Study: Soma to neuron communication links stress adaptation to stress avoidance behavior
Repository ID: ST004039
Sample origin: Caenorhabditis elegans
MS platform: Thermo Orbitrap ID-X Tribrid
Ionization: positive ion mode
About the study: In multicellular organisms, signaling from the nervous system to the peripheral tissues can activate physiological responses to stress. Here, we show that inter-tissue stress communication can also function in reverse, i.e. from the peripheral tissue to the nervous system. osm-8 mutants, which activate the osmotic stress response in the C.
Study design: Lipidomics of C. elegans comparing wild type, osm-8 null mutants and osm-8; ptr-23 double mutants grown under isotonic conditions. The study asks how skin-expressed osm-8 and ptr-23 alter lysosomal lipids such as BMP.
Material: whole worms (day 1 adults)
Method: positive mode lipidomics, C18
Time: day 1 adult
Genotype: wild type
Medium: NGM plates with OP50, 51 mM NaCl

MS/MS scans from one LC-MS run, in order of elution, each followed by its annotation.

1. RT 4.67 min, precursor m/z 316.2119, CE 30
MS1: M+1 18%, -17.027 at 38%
strong (>30%): 134.9262 127.0756 [C7H11O2+] 123.1164 [C9H15+] 111.0438 [C6H7O2+] 102.0914 [C5H12NO+]
Composition C16H30NO5+; not identified further.

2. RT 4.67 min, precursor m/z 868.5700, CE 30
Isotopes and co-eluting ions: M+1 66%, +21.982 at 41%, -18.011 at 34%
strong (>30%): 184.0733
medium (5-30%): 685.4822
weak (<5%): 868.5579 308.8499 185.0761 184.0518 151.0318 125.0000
No annotation.

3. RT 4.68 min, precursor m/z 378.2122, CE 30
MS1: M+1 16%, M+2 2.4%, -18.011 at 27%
strong (>30%): 141.0908 [C8H13O2+] 131.0700 [C6H11O3+] 123.0802 [C8H11O+] 115.0751 [C6H11O2+] 113.0594 [C6H9O2+] 111.0803 [C7H11O+] 101.0595 [C5H9O2+] 99.0439 [C5H7O2+] 97.0646 [C6H9O+] 74.0963 71.0491 [C4H7O+] 57.0334 [C3H5O+]
medium (5-30%): 95.0854 [C7H11+] 88.1120 85.0648 [C5H9O+] 75.0438 [C3H7O2+] 59.0490 [C3H7O+] 55.0541 [C4H7+]
Composition C17H32NO8+; not identified further.

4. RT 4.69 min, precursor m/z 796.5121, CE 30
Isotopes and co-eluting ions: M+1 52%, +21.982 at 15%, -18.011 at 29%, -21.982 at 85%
strong (>30%): 184.0732 [C5H15NO4P+]
weak (<5%): 655.4771 637.4817 613.4474 185.0761 124.9996 104.1068 86.0962
Composition C43H75NO10P+; not identified further. Likely class: Glycerophospholipids.
Candidates for C43H75NO10P [M]+, with the chance of each: CCCc1cc(C)c(CCCCCCCCC(=O)OCC(COP(=O)(O)OCC[N+](C)(C)C)OC(=O)CCCCCCCCc2oc(CCC)c(C)c2C)o1 (in silico), p=6% | CCCc1cc(C)c(CCCCCCCCC(=O)OC(COC(=O)CCCCCCCCc2oc(CCC)c(C)c2C)COP(=O)(O)OCC[N+](C)(C)C)o1 (in silico), p=5% | none of these, p=89%

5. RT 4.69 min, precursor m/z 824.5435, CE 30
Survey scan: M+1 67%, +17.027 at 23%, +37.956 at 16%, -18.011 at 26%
strong (>30%): 184.0732 [C5H15NO4P+]
medium (5-30%): 641.4736 [C33H70O9P+]
weak (<5%): 765.4632 603.4742 337.3432 186.0775 185.0770 124.9997
Composition C45H79NO10P+; not identified further. Likely class: Glycerophospholipids.

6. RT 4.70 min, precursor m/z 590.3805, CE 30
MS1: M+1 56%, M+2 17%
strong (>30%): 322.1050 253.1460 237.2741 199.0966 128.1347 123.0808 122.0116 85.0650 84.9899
Unknown.

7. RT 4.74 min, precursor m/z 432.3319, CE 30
strong (>30%): 386.3428 355.2844 [C21H39O4+] 159.0655 [C7H11O4+] 88.1121
medium (5-30%): 119.0853 [C9H11+] 71.9765 62.9924 62.0758
Composition C23H46NO6+; not identified further.

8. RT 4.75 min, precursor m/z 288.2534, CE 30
strong (>30%): 106.0863 [C4H12NO2+]
medium (5-30%): 270.2820 227.2020 140.1392 113.0598 [C6H9O2+] 99.0433 [C5H7O2+] 88.0754 [C4H10NO+]
[M+H]+ of C16H33NO3: Lauryl diethanolamide, CCCCCCCCCCCC(=O)N(CCO)CCO, or an isomer much like it.
Candidates for C16H33NO3 [M+H]+, with the chance of each: Lauryl diethanolamide, CCCCCCCCCCCC(=O)N(CCO)CCO, p=15% | none of these, p=85%

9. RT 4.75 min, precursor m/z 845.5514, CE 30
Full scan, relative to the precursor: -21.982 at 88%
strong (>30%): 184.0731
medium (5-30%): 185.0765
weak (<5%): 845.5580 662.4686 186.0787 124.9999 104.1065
Unknown.

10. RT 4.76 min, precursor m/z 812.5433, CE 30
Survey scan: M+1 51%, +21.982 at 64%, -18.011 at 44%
strong (>30%): 184.0732 [C5H15NO4P+]
weak (<5%): 812.5358 [C44H79NO10P+ precursor] 671.4884 341.3058 339.2889 185.0766 124.9999 86.0962
Composition C44H79NO10P+; not identified further.

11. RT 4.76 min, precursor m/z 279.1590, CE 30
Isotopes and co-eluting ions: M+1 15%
strong (>30%): 149.0232 [C8H5O3+]
medium (5-30%): 212.7642
weak (<5%): 100.0523
Composition C16H23O4+; not identified further. Likely class: Benzene and substituted derivatives.
Candidates for C16H22O4 [M+H]+, with the chance of each: Dibutyl phthalate, CCCCOC(=O)c1ccccc1C(=O)OCCCC, p=30% | Diisobutyl phthalate, CC(C)COC(=O)c1ccccc1C(=O)OCC(C)C, p=4% | Octyl hydrogen phthalate, CCCCCCCCOC(=O)c1ccccc1C(=O)O, p=3% | none of these, p=63%

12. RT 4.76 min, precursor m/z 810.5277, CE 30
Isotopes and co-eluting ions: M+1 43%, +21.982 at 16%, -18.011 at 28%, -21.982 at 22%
strong (>30%): 184.0732 [C5H15NO4P+]
weak (<5%): 810.5296 [C44H77NO10P+ precursor] 669.4824 263.0297 131.1049 125.0002 117.0696 86.0965
Composition C44H77NO10P+; not identified further. Likely class: Glycerophospholipids.
Candidates, with the chance of each: CCCCCCCCCCCCCCCC(=O)OCC(COP(=O)([O-])OCC[N+](C)(C)C)OC(=O)CCCC=CCC1C=CC(=O)C1=CC1OC1CCCCC as [M+H]+, p=10% | CCCCCC(=O)C=CC=CCCCCCCCC(=O)OCC(COP(=O)(O)OCC[N+](C)(C)C)OC(=O)CCCCCCCCc1oc(CCC)c(C)c1C as [M+H]+, p=9% | CCC=CCC(O)C=CC=CCCCCCCCC(=O)OC(COC(=O)CCCCCCCCc1oc(CCC)c(C)c1C)COP(=O)(O)OCC[N+](C)(C)C as [M+H]+, p=7% | CCC=CCC=CC=CC(O)CCCCCCCC(=O)OC(COC(=O)CCCCCCCCc1oc(CCC)c(C)c1C)COP(=O)(O)OCC[N+](C)(C)C as [M+H]+, p=7% | CCCCCC=CC=CC(=O)CCCCCCCC(=O)OCC(COP(=O)(O)OCC[N+](C)(C)C)OC(=O)CCCCCCCCc1oc(CCC)c(C)c1C as [M+H]+, p=7% | none of these, p=60%

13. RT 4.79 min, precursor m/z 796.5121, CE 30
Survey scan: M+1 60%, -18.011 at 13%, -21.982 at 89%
strong (>30%): 184.0732 [C5H15NO4P+]
medium (5-30%): 86.0965 [C5H12N+]
weak (<5%): 796.5139 [C43H75NO10P+ precursor] 734.4989 637.4806 542.1702 333.0541 253.2825 227.0997 185.0772 124.9998 110.0067 104.1078
Composition C43H75NO10P+; not identified further.
Candidates for C43H75NO10P [M]+, with the chance of each: CCCc1cc(C)c(CCCCCCCCC(=O)OCC(COP(=O)(O)OCC[N+](C)(C)C)OC(=O)CCCCCCCCc2oc(CCC)c(C)c2C)o1 (in silico), p=6% | CCCc1cc(C)c(CCCCCCCCC(=O)OC(COC(=O)CCCCCCCCc2oc(CCC)c(C)c2C)COP(=O)(O)OCC[N+](C)(C)C)o1 (in silico), p=5% | none of these, p=89%

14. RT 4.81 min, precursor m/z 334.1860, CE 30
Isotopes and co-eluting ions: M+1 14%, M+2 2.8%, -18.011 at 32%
strong (>30%): 198.0005 131.0701 [C6H11O3+] 115.0755 [C6H11O2+] 113.0593 [C6H9O2+] 111.0813 101.0595 [C5H9O2+] 99.0436 [C5H7O2+] 97.0647 [C6H9O+] 95.0856 [C7H11+]
Composition C15H28NO7+; not identified further.

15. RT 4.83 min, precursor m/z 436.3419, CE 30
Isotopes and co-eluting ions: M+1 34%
strong (>30%): 149.0232 [C8H5O3+]
medium (5-30%): 412.9195 167.0345 [C8H7O4+] 71.0855 [C5H11+] 57.0699 [C4H9+]
weak (<5%): 367.1411 199.0812 196.0031 111.0256 97.0649 [C6H9O+] 55.0250 52.0639
Likely formula C26H42O4 ([M+NH4]+, ion C26H46NO4+).

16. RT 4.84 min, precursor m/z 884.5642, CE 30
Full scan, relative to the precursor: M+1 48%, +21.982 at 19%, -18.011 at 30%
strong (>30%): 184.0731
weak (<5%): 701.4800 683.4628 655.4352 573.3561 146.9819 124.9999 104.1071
Unassigned.

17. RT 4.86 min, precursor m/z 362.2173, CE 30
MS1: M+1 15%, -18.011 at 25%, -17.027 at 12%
strong (>30%): 201.2263 131.0710 115.0754 [C6H11O2+] 111.0799 [C7H11O+] 101.0599 [C5H9O2+] 99.0442 [C5H7O2+] 97.0647 [C6H9O+] 59.0603
Composition C17H32NO7+; not identified further.
Candidates for C17H28O7 [M+NH4]+, with the chance of each: [6-oxo-6-(2-prop-2-enoyloxyethoxy)hexyl] 6-hydroxyhexanoate, C=CC(=O)OCCOC(=O)CCCCCOC(=O)CCCCCO, p=11% | C=CC(=O)OCCCOC(C1COC(C)(C)O1)C1COC(C)(C)O1, p=4% | none of these, p=85%

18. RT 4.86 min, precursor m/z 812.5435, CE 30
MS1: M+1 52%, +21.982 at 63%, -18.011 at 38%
strong (>30%): 184.0732 [C5H15NO4P+]
weak (<5%): 812.5345 [C44H79NO10P+ precursor] 671.4914 341.3053 185.0768 124.9997 86.0966
Composition C44H79NO10P+; not identified further. Likely class: Glycerophospholipids.

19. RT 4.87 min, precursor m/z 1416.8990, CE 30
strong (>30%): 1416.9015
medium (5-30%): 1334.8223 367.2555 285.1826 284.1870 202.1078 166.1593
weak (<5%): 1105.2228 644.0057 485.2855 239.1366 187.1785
No confident match or formula.

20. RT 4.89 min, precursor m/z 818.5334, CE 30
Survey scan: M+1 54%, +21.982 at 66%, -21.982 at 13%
strong (>30%): 184.0731 [C5H15NO4P+]
weak (<5%): 818.5371 [C46H77NO9P+ precursor] 635.4506 185.0755 124.9999 104.1067 86.0963
Lipid PC 38:8;O (C46H76NO9P, [M+H]+); chains and positions are not fixed.

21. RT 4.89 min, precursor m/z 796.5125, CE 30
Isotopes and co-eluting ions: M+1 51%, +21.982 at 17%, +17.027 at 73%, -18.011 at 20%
strong (>30%): 184.0732 [C5H15NO4P+]
weak (<5%): 696.4686 655.4835 613.4456 266.0992 185.0773 146.9808 125.0000 104.1070 93.9447 86.0962 [C5H12N+]
Composition C43H75NO10P+; not identified further. Likely class: Glycerophospholipids.
Candidates for C43H75NO10P [M]+, with the chance of each: CCCc1cc(C)c(CCCCCCCCC(=O)OCC(COP(=O)(O)OCC[N+](C)(C)C)OC(=O)CCCCCCCCc2oc(CCC)c(C)c2C)o1 (in silico), p=6% | CCCc1cc(C)c(CCCCCCCCC(=O)OC(COC(=O)CCCCCCCCc2oc(CCC)c(C)c2C)COP(=O)(O)OCC[N+](C)(C)C)o1 (in silico), p=5% | none of these, p=89%

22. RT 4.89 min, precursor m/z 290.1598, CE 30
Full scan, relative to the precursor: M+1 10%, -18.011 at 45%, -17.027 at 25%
strong (>30%): 227.1277 [C12H19O4+] 169.0860 [C9H13O3+] 101.0593 [C5H9O2+]
medium (5-30%): 139.1121 [C9H15O+] 127.0749 [C7H11O2+] 86.0513
Composition C13H24NO6+; not identified further.

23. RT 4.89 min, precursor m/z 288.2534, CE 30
strong (>30%): 106.0861 [C4H12NO2+] 88.0757 [C4H10NO+]
medium (5-30%): 288.2543 [C16H34NO3+ precursor] 227.2004 [C14H27O2+] 225.1096 123.0801 [C8H11O+]
[M+H]+ of C16H33NO3: Lauryl diethanolamide, CCCCCCCCCCCC(=O)N(CCO)CCO, or an isomer much like it. Likely class: Fatty Acyls.
Candidates for C16H33NO3 [M+H]+, with the chance of each: Lauryl diethanolamide, CCCCCCCCCCCC(=O)N(CCO)CCO, p=16% | none of these, p=84%

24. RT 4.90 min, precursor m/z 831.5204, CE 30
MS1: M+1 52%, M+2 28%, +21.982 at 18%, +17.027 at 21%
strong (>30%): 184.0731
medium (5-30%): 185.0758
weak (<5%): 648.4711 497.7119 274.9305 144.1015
No annotation.

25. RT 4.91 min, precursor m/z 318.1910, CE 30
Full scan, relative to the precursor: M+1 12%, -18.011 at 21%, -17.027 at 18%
strong (>30%): 157.0857 [C8H13O3+] 123.0803 [C8H11O+] 115.0752 [C6H11O2+] 113.0595 [C6H9O2+] 101.0595 [C5H9O2+] 99.0438 [C5H7O2+] 97.0646 [C6H9O+]
medium (5-30%): 169.0860 [C9H13O3+] 137.0957 [C9H13O+] 111.0802 [C7H11O+] 111.0439 [C6H7O2+] 109.1007 [C8H13+] 109.0648 [C7H9O+] 95.0854 [C7H11+] 69.0697 [C5H9+] 59.0491 [C3H7O+] 57.0334 [C3H5O+] 55.0541 [C4H7+]
Composition C15H28NO6+; not identified further.

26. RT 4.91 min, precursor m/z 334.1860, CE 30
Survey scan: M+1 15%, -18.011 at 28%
strong (>30%): 131.0700 [C6H11O3+] 115.0756 [C6H11O2+] 113.0595 [C6H9O2+] 101.0598 [C5H9O2+] 97.0647 [C6H9O+]
medium (5-30%): 185.2170 169.0881 [C12H11N+•] 99.0438 [C5H7O2+]
Composition C15H28NO7+; not identified further.

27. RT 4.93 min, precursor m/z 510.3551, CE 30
strong (>30%): 369.3362 [C23H45O3+] 59.0603
medium (5-30%): 170.8863 133.0998 55.0118
Composition C25H53NO7P+; not identified further. Likely class: Glycerophospholipids.

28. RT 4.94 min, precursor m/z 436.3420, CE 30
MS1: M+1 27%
strong (>30%): 149.0231 [C8H5O3+]
medium (5-30%): 167.0337 [C8H7O4+] 71.0854 [C5H11+] 57.0698 [C4H9+]
weak (<5%): 150.0266 123.1174 123.0801 115.0752 113.1321 113.0594 101.0591 99.0438 97.0644 95.0854 88.1119 74.0962 59.0602 57.0332
Likely formula C26H42O4 ([M+NH4]+, ion C26H46NO4+).

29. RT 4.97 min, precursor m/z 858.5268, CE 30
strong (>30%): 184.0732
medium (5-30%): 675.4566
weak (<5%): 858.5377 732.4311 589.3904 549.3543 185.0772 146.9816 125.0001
Composition C46H78NNaO10P+; not identified further. Likely class: Glycerophospholipids. Another ion of the same compound would help confirm this.
